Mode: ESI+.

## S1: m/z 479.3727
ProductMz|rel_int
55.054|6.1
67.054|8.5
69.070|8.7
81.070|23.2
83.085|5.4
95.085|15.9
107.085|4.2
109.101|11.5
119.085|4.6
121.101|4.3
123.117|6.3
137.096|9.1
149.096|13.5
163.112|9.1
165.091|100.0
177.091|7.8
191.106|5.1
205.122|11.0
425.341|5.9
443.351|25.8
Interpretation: Composition C29H51O5+; not identified further. Likely class: Prenol lipids. Eluted at 8.1 min.
Peak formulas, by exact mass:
  443.351: C29H47O3+ (2 H2O lost)
  425.341: C29H45O2+ (3 H2O lost)
  205.122: C13H17O2+
  191.106: C12H15O2+
  177.091: C11H13O2+
  165.091: C10H13O2+
  163.112: C11H15O+
  149.096: C10H13O+
  137.096: C9H13O+
  123.117: C9H15+
  121.101: C9H13+
  119.085: C9H11+
  109.101: C8H13+
  107.085: C8H11+
  95.085: C7H11+
  83.085: C6H11+
  81.070: C6H9+
  69.070: C5H9+
  67.054: C5H7+
  55.054: C4H7+

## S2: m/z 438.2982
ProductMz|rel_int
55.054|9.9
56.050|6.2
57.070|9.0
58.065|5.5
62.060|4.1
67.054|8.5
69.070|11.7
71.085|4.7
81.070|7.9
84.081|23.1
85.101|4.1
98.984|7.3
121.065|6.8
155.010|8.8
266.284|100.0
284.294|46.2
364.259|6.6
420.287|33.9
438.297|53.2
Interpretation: C21H44NO6P, [M+H]+: LPE O-16:1 or an isomer (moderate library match). Compound class: ether lysophosphatidylethanolamine. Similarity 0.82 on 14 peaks. Eluted at 8.0 min.
Peak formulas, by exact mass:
  438.297: precursor
  420.287: C21H43NO5P+ (H2O lost)
  364.259: C18H39NO4P+ (C3H6O2 lost)
  284.294: C18H38NO+ (C3H7O5P lost)
  266.284: C18H36N+ (C3H9O6P lost)
  155.010: C3H8O5P+
  98.984: H4O4P+
  85.101: C6H13+
  84.081: C5H10N+
  81.070: C6H9+

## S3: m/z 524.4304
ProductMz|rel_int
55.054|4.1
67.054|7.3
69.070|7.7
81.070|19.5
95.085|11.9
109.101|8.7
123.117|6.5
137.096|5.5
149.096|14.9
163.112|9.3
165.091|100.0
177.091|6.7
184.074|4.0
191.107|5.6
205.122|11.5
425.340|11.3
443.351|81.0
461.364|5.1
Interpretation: Composition C31H58NO5+; not identified further. Eluted at 8.1 min.
Peak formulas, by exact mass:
  461.364: C29H49O4+ (C2H9NO lost)
  443.351: C29H47O3+ (C2H11NO2 lost)
  425.340: C29H45O2+ (C2H13NO3 lost)
  205.122: C13H17O2+
  191.107: C12H15O2+
  177.091: C11H13O2+
  165.091: C10H13O2+
  163.112: C11H15O+
  149.096: C10H13O+
  137.096: C9H13O+
  123.117: C9H15+
  109.101: C8H13+
  95.085: C7H11+
  81.070: C6H9+
  69.070: C5H9+
  67.054: C5H7+
  55.054: C4H7+

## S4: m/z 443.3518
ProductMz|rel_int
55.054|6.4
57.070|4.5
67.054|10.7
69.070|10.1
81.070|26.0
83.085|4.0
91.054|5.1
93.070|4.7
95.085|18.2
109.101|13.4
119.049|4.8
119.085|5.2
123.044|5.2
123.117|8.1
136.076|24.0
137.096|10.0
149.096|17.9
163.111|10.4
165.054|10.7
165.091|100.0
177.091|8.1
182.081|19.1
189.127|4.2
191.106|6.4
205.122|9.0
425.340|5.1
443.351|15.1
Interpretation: Composition C29H47O3+; not identified further. Likely class: Prenol lipids. Eluted at 8.1 min.
Peak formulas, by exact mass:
  443.351: precursor
  425.340: C29H45O2+ (H2O lost)
  205.122: C13H17O2+
  191.106: C12H15O2+
  189.127: C13H17O+
  177.091: C11H13O2+
  165.091: C10H13O2+
  165.054: C9H9O3+
  163.111: C11H15O+
  149.096: C10H13O+
  137.096: C9H13O+
  123.117: C9H15+
  123.044: C7H7O2+
  119.085: C9H11+
  119.049: C8H7O+
  109.101: C8H13+
  95.085: C7H11+
  93.070: C7H9+
  91.054: C7H7+
  83.085: C6H11+
  81.070: C6H9+
  69.070: C5H9+
  67.054: C5H7+
  57.070: C4H9+
  55.054: C4H7+

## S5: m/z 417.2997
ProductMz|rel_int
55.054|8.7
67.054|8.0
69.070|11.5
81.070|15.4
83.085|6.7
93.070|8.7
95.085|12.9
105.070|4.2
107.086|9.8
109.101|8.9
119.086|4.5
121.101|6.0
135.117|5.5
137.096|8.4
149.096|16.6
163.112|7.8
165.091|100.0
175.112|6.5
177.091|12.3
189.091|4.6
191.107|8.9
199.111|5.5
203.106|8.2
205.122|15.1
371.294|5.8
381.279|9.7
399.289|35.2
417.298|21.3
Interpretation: Composition C26H41O4+; not identified further. Likely class: Prenol lipids. Eluted at 8.0 min.
Peak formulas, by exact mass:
  417.298: precursor
  399.289: C26H39O3+ (H2O lost)
  381.279: C26H37O2+ (2 H2O lost)
  371.294: C25H39O2+ (CH2O2 lost)
  205.122: C13H17O2+
  203.106: C13H15O2+
  199.111: C14H15O+
  191.107: C12H15O2+
  189.091: C12H13O2+
  177.091: C11H13O2+
  175.112: C12H15O+
  165.091: C10H13O2+
  163.112: C11H15O+
  149.096: C10H13O+
  137.096: C9H13O+
  135.117: C10H15+
  121.101: C9H13+
  119.086: C9H11+
  109.101: C8H13+
  107.086: C8H11+
  105.070: C8H9+
  95.085: C7H11+
  93.070: C7H9+
  83.085: C6H11+
  81.070: C6H9+
  69.070: C5H9+
  67.054: C5H7+
  55.054: C4H7+

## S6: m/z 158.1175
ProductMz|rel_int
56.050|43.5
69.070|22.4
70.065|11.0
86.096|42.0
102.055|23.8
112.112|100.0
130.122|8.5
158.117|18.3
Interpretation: Ion C8H16NO2+, likely [M+H]+ of C8H15NO2; structure open. Likely class: Carboxylic acids and derivatives. Eluted at 8.0 min.
Peak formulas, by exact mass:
  158.117: precursor
  130.122: C7H16NO+ (CO lost)
  112.112: C7H14N+ (CH2O2 lost)
  102.055: C4H8NO2+ (C4H8 lost)
  86.096: C5H12N+ (C3H4O2 lost)
  70.065: C4H8N+ (C4H8O2 lost)
  69.070: C5H9+ (C3H7NO2 lost)
  56.050: C3H6N+ (C5H10O2 lost)
Candidates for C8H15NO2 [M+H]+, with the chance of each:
  13% 2-(ethenylamino)-4-methylpentanoic acid, C=CNC(CC(C)C)C(=O)O
  4% 2-methyl-4-(2-methylpropyl)-1,3-oxazolidin-5-one, CC(C)CC1NC(C)OC1=O
  83% something else

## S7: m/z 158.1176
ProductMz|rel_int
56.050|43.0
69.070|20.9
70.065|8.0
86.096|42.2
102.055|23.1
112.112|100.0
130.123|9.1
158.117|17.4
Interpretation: Ion C8H16NO2+, likely [M+H]+ of C8H15NO2; structure open. Likely class: Carboxylic acids and derivatives. Eluted at 8.1 min.
Peak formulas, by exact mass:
  158.117: precursor
  130.123: C7H16NO+ (CO lost)
  112.112: C7H14N+ (CH2O2 lost)
  102.055: C4H8NO2+ (C4H8 lost)
  86.096: C5H12N+ (C3H4O2 lost)
  70.065: C4H8N+ (C4H8O2 lost)
  69.070: C5H9+ (C3H7NO2 lost)
  56.050: C3H6N+ (C5H10O2 lost)
Candidates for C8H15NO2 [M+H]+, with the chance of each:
  13% 2-(ethenylamino)-4-methylpentanoic acid, C=CNC(CC(C)C)C(=O)O
  4% 2-methyl-4-(2-methylpropyl)-1,3-oxazolidin-5-one, CC(C)CC1NC(C)OC1=O
  83% something else

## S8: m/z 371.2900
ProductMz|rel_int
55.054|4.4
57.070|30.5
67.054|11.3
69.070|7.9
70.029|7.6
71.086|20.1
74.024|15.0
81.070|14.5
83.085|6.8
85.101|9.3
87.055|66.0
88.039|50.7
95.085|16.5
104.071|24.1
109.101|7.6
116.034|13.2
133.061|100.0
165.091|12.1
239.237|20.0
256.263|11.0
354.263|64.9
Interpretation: [M+H]+ of C20H38N2O4; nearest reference CCCCCCCCCCCCCCCC(=O)NC(CC(N)=O)C(=O)O, or a close isomer. Branching and double-bond position are not determined by this spectrum. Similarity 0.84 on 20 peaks. Eluted at 8.1 min.
Peak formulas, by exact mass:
  256.263: C16H34NO+ (C4H5NO3 lost)
  133.061: C4H9N2O3+
  116.034: C4H6NO3+
  109.101: C8H13+
  95.085: C7H11+
  88.039: C3H6NO2+
  87.055: C3H7N2O+
  85.101: C6H13+
  83.085: C6H11+
  81.070: C6H9+
  74.024: C2H4NO2+
  71.086: C5H11+
  70.029: C3H4NO+
  69.070: C5H9+
  67.054: C5H7+
  57.070: C4H9+
  55.054: C4H7+

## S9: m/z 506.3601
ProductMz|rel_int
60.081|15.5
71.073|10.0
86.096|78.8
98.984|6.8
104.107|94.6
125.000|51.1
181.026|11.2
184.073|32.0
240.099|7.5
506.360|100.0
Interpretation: Ion C26H53NO6P+, likely [M+H]+ of C26H52NO6P; structure open. Likely class: Glycerophospholipids. Eluted at 8.0 min.
Peak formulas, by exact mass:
  506.360: precursor
  240.099: C8H19NO5P+
  184.073: C5H15NO4P+
  181.026: C5H10O5P+
  125.000: C2H6O4P+
  104.107: C5H14NO+
  98.984: H4O4P+
  86.096: C5H12N+
  60.081: C3H10N+

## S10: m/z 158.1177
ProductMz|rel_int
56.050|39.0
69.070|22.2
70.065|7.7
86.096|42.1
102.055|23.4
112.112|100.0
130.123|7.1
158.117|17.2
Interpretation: Ion C8H16NO2+, likely [M+H]+ of C8H15NO2; structure open. Likely class: Carboxylic acids and derivatives. Eluted at 8.1 min.
Peak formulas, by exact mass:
  158.117: precursor
  130.123: C7H16NO+ (CO lost)
  112.112: C7H14N+ (CH2O2 lost)
  102.055: C4H8NO2+ (C4H8 lost)
  86.096: C5H12N+ (C3H4O2 lost)
  70.065: C4H8N+ (C4H8O2 lost)
  69.070: C5H9+ (C3H7NO2 lost)
  56.050: C3H6N+ (C5H10O2 lost)
Candidates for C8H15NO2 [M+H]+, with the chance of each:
  13% 2-(ethenylamino)-4-methylpentanoic acid, C=CNC(CC(C)C)C(=O)O
  4% 2-methyl-4-(2-methylpropyl)-1,3-oxazolidin-5-one, CC(C)CC1NC(C)OC1=O
  83% something else

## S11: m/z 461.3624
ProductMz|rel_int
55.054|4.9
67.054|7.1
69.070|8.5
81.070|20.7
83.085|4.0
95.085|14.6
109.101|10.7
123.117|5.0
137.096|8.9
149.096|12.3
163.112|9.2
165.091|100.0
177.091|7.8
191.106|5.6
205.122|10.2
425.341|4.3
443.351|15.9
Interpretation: Composition C29H49O4+; not identified further. Likely class: Prenol lipids. Eluted at 8.1 min.
Peak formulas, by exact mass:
  443.351: C29H47O3+ (H2O lost)
  425.341: C29H45O2+ (2 H2O lost)
  205.122: C13H17O2+
  191.106: C12H15O2+
  177.091: C11H13O2+
  165.091: C10H13O2+
  163.112: C11H15O+
  149.096: C10H13O+
  137.096: C9H13O+
  123.117: C9H15+
  109.101: C8H13+
  95.085: C7H11+
  83.085: C6H11+
  81.070: C6H9+
  69.070: C5H9+
  67.054: C5H7+
  55.054: C4H7+

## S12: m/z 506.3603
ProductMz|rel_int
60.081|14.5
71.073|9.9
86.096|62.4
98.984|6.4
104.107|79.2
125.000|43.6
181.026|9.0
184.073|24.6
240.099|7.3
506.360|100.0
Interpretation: Ion C26H53NO6P+, likely [M+H]+ of C26H52NO6P; structure open. Likely class: Glycerophospholipids. Eluted at 8.0 min.
Peak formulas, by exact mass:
  506.360: precursor
  240.099: C8H19NO5P+
  184.073: C5H15NO4P+
  181.026: C5H10O5P+
  125.000: C2H6O4P+
  104.107: C5H14NO+
  98.984: H4O4P+
  86.096: C5H12N+
  60.081: C3H10N+

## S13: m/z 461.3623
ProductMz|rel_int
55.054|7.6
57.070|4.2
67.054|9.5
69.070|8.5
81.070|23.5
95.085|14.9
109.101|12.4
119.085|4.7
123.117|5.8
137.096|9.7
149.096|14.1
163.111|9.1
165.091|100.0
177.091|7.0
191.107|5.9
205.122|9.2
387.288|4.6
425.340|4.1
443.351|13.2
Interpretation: Composition C29H49O4+; not identified further. Likely class: Prenol lipids. Eluted at 8.1 min.
Peak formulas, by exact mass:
  443.351: C29H47O3+ (H2O lost)
  425.340: C29H45O2+ (2 H2O lost)
  387.288: C25H39O3+ (C4H10O lost)
  205.122: C13H17O2+
  191.107: C12H15O2+
  177.091: C11H13O2+
  165.091: C10H13O2+
  163.111: C11H15O+
  149.096: C10H13O+
  137.096: C9H13O+
  123.117: C9H15+
  119.085: C9H11+
  109.101: C8H13+
  95.085: C7H11+
  81.070: C6H9+
  69.070: C5H9+
  67.054: C5H7+
  57.070: C4H9+
  55.054: C4H7+

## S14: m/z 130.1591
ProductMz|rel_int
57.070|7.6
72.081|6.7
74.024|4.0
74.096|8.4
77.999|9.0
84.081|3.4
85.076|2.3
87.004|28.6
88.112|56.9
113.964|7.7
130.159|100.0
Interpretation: Composition C8H20N+; not identified further. Likely class: Organonitrogen compounds. Eluted at 8.1 min.
Peak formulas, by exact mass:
  130.159: precursor
  88.112: C5H14N+ (C3H6 lost)
  74.096: C4H12N+ (C4H8 lost)
  72.081: C4H10N+ (C4H10 lost)
  57.070: C4H9+ (C4H11N lost)

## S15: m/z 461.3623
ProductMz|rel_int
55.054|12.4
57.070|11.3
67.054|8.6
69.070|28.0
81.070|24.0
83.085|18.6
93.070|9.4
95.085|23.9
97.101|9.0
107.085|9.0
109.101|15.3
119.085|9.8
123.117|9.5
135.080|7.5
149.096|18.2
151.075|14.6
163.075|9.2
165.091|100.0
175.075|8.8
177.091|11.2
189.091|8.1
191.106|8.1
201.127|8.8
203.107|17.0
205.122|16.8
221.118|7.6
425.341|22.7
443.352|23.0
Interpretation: Composition C29H49O4+; not identified further. Eluted at 7.9 min.
Peak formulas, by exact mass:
  443.352: C29H47O3+ (H2O lost)
  425.341: C29H45O2+ (2 H2O lost)
  221.118: C13H17O3+
  205.122: C13H17O2+
  203.107: C13H15O2+
  201.127: C14H17O+
  191.106: C12H15O2+
  189.091: C12H13O2+
  177.091: C11H13O2+
  175.075: C11H11O2+
  165.091: C10H13O2+
  163.075: C10H11O2+
  151.075: C9H11O2+
  149.096: C10H13O+
  135.080: C9H11O+
  123.117: C9H15+
  119.085: C9H11+
  109.101: C8H13+
  107.085: C8H11+
  97.101: C7H13+
  95.085: C7H11+
  93.070: C7H9+
  83.085: C6H11+
  81.070: C6H9+
  69.070: C5H9+
  67.054: C5H7+
  57.070: C4H9+
  55.054: C4H7+

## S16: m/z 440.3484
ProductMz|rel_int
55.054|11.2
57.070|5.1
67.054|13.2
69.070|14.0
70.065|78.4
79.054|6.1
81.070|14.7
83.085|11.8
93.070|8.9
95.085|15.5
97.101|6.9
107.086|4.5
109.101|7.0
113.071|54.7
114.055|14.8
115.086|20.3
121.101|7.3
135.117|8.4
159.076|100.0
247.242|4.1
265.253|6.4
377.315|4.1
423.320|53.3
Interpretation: C24H45N3O4, seen as [M+H]+: FA 18:1 amide of citrulline. Belongs to N-acyl amide. Eluted at 8.1 min.
Peak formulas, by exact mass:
  247.242: C18H31+ (C6H15N3O4 lost)
  159.076: C6H11N2O3+
  135.117: C10H15+
  121.101: C9H13+
  115.086: C5H11N2O+
  114.055: C5H8NO2+
  113.071: C5H9N2O+
  109.101: C8H13+
  107.086: C8H11+
  97.101: C7H13+
  95.085: C7H11+
  93.070: C7H9+
  83.085: C6H11+
  81.070: C6H9+
  79.054: C6H7+
  70.065: C4H8N+
  69.070: C5H9+
  67.054: C5H7+
  57.070: C4H9+
  55.054: C4H7+

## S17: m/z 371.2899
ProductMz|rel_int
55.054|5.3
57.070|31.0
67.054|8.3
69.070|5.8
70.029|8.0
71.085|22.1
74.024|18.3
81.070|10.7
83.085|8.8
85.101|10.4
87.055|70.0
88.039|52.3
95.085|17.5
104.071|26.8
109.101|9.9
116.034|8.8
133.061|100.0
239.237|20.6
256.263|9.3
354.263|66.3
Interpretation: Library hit: CCCCCCCCCCCCCCCC(=O)NC(CC(N)=O)C(=O)O; C20H38N2O4; [M+H]+. The spectrum does not place double bonds or branches. Eluted at 8.0 min.
Peak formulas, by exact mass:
  256.263: C16H34NO+ (C4H5NO3 lost)
  133.061: C4H9N2O3+
  116.034: C4H6NO3+
  109.101: C8H13+
  95.085: C7H11+
  88.039: C3H6NO2+
  87.055: C3H7N2O+
  85.101: C6H13+
  83.085: C6H11+
  81.070: C6H9+
  74.024: C2H4NO2+
  71.085: C5H11+
  70.029: C3H4NO+
  69.070: C5H9+
  67.054: C5H7+
  57.070: C4H9+
  55.054: C4H7+

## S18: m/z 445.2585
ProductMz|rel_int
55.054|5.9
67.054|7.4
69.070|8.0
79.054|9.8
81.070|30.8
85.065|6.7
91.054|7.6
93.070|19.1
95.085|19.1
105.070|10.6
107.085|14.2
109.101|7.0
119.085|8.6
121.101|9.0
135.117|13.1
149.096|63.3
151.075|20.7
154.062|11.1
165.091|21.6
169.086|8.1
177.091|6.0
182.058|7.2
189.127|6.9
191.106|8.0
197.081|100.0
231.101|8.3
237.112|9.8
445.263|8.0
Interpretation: Composition C26H37O6+; not identified further. Likely class: Prenol lipids. Eluted at 7.9 min.
Peak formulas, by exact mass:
  445.263: precursor
  237.112: C13H17O4+
  231.101: C14H15O3+
  197.081: C10H13O4+
  191.106: C12H15O2+
  189.127: C13H17O+
  177.091: C11H13O2+
  169.086: C9H13O3+
  165.091: C10H13O2+
  154.062: C8H10O3+•
  151.075: C9H11O2+
  149.096: C10H13O+
  135.117: C10H15+
  121.101: C9H13+
  119.085: C9H11+
  109.101: C8H13+
  107.085: C8H11+
  105.070: C8H9+
  95.085: C7H11+
  93.070: C7H9+
  91.054: C7H7+
  85.065: C5H9O+
  81.070: C6H9+
  79.054: C6H7+
  69.070: C5H9+
  67.054: C5H7+
  55.054: C4H7+

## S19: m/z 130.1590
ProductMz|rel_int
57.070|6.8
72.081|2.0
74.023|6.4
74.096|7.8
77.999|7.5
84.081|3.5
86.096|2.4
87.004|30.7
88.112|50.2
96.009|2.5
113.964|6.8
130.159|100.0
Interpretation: Composition C8H20N+; not identified further. Likely class: Organonitrogen compounds. Eluted at 8.0 min.
Peak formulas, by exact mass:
  130.159: precursor
  88.112: C5H14N+ (C3H6 lost)
  86.096: C5H12N+ (C3H8 lost)
  74.096: C4H12N+ (C4H8 lost)
  72.081: C4H10N+ (C4H10 lost)
  57.070: C4H9+ (C4H11N lost)

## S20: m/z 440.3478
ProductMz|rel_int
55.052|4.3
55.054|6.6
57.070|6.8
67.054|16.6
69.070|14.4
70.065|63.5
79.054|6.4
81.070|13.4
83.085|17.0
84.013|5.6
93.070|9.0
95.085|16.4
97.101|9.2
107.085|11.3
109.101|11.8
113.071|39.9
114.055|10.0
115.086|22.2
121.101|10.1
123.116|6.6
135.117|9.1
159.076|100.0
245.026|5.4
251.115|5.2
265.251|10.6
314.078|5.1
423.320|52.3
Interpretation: Tentative: FA 18:1 amide of citrulline (C24H45N3O4, [M+H]+). Class: N-acyl amide. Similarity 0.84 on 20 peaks. Eluted at 8.1 min.
Peak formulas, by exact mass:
  159.076: C6H11N2O3+
  135.117: C10H15+
  123.116: C9H15+
  121.101: C9H13+
  115.086: C5H11N2O+
  114.055: C5H8NO2+
  113.071: C5H9N2O+
  109.101: C8H13+
  107.085: C8H11+
  97.101: C7H13+
  95.085: C7H11+
  93.070: C7H9+
  83.085: C6H11+
  81.070: C6H9+
  79.054: C6H7+
  70.065: C4H8N+
  69.070: C5H9+
  67.054: C5H7+
  57.070: C4H9+
  55.054: C4H7+

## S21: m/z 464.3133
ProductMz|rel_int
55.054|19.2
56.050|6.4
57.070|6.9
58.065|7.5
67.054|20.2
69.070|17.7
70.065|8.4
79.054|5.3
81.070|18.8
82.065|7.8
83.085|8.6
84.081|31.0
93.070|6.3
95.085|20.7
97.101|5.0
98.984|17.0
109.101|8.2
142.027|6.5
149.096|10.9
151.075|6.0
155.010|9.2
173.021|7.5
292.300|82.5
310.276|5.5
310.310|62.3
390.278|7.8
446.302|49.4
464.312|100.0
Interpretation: Ion C23H47NO6P+, likely [M+H]+ of C23H46NO6P; structure open. Likely class: Glycerophospholipids. Eluted at 8.0 min.
Peak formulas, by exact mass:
  464.312: precursor
  446.302: C23H45NO5P+ (H2O lost)
  390.278: C20H41NO4P+ (C3H6O2 lost)
  310.310: C20H40NO+ (C3H7O5P lost)
  292.300: C20H38N+ (C3H9O6P lost)
  173.021: C3H10O6P+
  155.010: C3H8O5P+
  151.075: C9H11O2+
  149.096: C10H13O+
  142.027: C2H9NO4P+
  109.101: C8H13+
  98.984: H4O4P+
  97.101: C7H13+
  95.085: C7H11+
  93.070: C7H9+
  84.081: C5H10N+
  83.085: C6H11+
  82.065: C5H8N+
  81.070: C6H9+
  79.054: C6H7+
  70.065: C4H8N+
  69.070: C5H9+
  67.054: C5H7+
  58.065: C3H8N+
  57.070: C4H9+
  56.050: C3H6N+
  55.054: C4H7+
Candidates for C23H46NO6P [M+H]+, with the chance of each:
  13% CCCCCC=CCC=CCCCCCCCCNCCOP(=O)(O)OCC(O)CO (in silico)
  87% something else

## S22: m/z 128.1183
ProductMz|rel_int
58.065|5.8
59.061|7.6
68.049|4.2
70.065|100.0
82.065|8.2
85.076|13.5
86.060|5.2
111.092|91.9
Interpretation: Ion C6H14N3+, likely [M+H]+ of C6H13N3; structure open. Eluted at 8.1 min.
Peak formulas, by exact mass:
  111.092: C6H11N2+ (NH3 lost)
  85.076: C4H9N2+ (C2H5N lost)
  82.065: C5H8N+ (CH6N2 lost)
  70.065: C4H8N+ (C2H6N2 lost)
  68.049: C4H6N+ (C2H8N2 lost)
  59.061: C2H7N2+ (C4H7N lost)
  58.065: C3H8N+ (C3H6N2 lost)
Candidates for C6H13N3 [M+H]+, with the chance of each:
  23% 2-(2-methyl-4,5-dihydroimidazol-1-yl)ethanamine, CC1=NCCN1CCN
  6% (2-methyl-1,4,5,6-tetrahydropyrimidin-6-yl)methanamine, CC1=NCCC(CN)N1
  4% 2,6-dimethyl-1,4,5,6-tetrahydropyrimidin-4-amine, CC1=NC(N)CC(C)N1
  67% something else

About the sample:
Organism or sample type: Mus musculus
MS platform: Q Exactive
Dataset: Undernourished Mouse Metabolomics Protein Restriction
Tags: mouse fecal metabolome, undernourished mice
